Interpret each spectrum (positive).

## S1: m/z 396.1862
strong (>30%): 200.1277 [C10H18NO3+] 246.1331 [C11H20NO5+]
medium (5-30%): 131.0578 182.1169 [C10H16NO2+] 201.1313 210.1125 [C11H16NO3+] 218.1387 [C10H20NO4+] 228.1224 [C11H18NO4+] 247.1351 332.1705 [C15H26NO7+ loss of CH2O2 + H2O]
Result: C16H30NO10+; most likely C16H29NO10 as [M+H]+. No structure assigned. Estimated probability 0.81. tR 0.9 min.

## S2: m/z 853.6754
strong (>30%): 670.6118 671.6132 794.6035 [C44H86NNaO7P+ loss of C3H9N] 795.6039 853.6758 [C47H95N2NaO7P+ (precursor)]
medium (5-30%): 86.0945 146.9808 310.9268 672.6126 796.6056
Result: Lipid SM 42:1;O3 (C47H95N2O7P, [M+Na]+); chains and positions are not fixed. Estimated probability 0.92. tR 7.0 min.

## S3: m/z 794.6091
strong (>30%): 794.6124 [C46H85NO7P+ (precursor)]
medium (5-30%): 184.0723 [C5H15NO4P+] 200.9535 320.8604 456.8316 542.4927 [C36H64NO2+] 666.4760 726.5774 [C42H81NO6P+ loss of C4H4O] 738.5474
weak (<5%): 543.4854
Result: [M+H]+ of PC O-38:5, C46H84NO7P (rule-based lipid annotation). Sum composition; the individual chains are not resolved. Possibly an in-source product of S2. tR 7.0 min.

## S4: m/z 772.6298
strong (>30%): 226.9506 264.2677 [C18H34N+]
medium (5-30%): 184.0733 [C9H12O4+•] 252.2682 [C17H34N+] 265.2690 282.2800 [C18H36NO+] 362.9309 430.9105 574.5576 [C38H72NO2+] 575.5611
Result: C44H86NO9+; most likely C44H85NO9 as [M+H]+. No structure assigned. Class: Fatty Acyls. Estimated probability 0.94. tR 7.0 min.

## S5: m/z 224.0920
strong (>30%): 84.0814 [C5H10N+] 105.0703 [C8H9+] 132.0803 [C9H10N+ loss of C2H4O4]
medium (5-30%): 80.0492 [C5H6N+] 95.0626 103.0554 117.0696 [C9H9+] 130.0648 [C9H8N+ loss of C2H6O4] 134.0946 178.0863 [C10H12NO2+ loss of CH2O2]
Result: C11H14NO4+; most likely C11H13NO4 as [M+H]+. No structure assigned. Estimated probability 0.77. tR 1.2 min.

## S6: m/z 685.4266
strong (>30%): 183.1499 [C10H19N2O+] 211.1447 [C11H19N2O2+] 231.1687 245.1281 [C14H17N2O2+] 324.2299 441.3085
medium (5-30%): 86.0954 [C5H12N+] 217.1326 [C13H17N2O+] 227.1055 [C15H15O2+] 342.1814 [C19H24N3O3+]
Result: C36H57N6O7+; most likely C36H56N6O7 as [M+H]+. No structure assigned. Class: Polypeptides. Estimated probability 0.92. tR 3.3 min.
Chance of each structure for C36H56N6O7 [M+H]+: CCC(C)C(NC(=O)C(NC(=O)C1CCCN1C(=O)C(Cc1ccccc1)NC(=O)C1CCCN1)C(C)CC)C(=O)NC(C(=O)O)C(C)C: 30%; other: 70%

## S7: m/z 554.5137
strong (>30%): 264.2682 [C18H34N+]
medium (5-30%): 90.9746 252.2670 [C17H34N+] 265.2712 282.2788 [C18H36NO+] 551.6321
weak (<5%): 158.9627 253.2709 311.2942 552.6342
Result: C34H68NO4+; most likely C34H67NO4 as [M+H]+. No structure assigned. Estimated probability 0.96. tR 7.0 min.

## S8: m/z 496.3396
strong (>30%): 104.1071 [C5H14NO+] 184.0733 [C5H15NO4P+]
medium (5-30%): 86.0973 [C5H12N+] 105.1117 125.0001 [C2H6O4P+] 496.3406 [C24H51NO7P+ (precursor)]
weak (<5%): 158.9644 313.2728 [C19H37O3+] 437.2681 478.3264 [C24H49NO6P+ loss of H2O]
Result: C24H50NO7P, [M+H]+: LPC 16:0 or an isomer (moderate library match). Branching and the place of the chain on the backbone are not determined. Class: lysophosphatidylcholine. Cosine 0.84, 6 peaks. tR 6.2 min.

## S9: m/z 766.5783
strong (>30%): 184.0734 [C5H15NO4P+] 766.5790 [C44H81NO7P+ (precursor)]
medium (5-30%): 158.0154 226.9566 357.2813 358.2750 [C23H36NO2+] 362.9190 366.1343 423.1877 489.2514
Result: Lipid: PC O-36:5 (C44H80NO7P, [M+H]+). tR 6.6 min.

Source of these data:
Organism: Cutibacterium acnes
MS platform: maXis
Strain: Propionibacterium acnes HL072PA1
Method: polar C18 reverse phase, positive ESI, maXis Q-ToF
Time: 72 h anaerobic incubation
Medium: fecal culture medium with bile salts
Material: bacterial culture
Extract: methanol
Data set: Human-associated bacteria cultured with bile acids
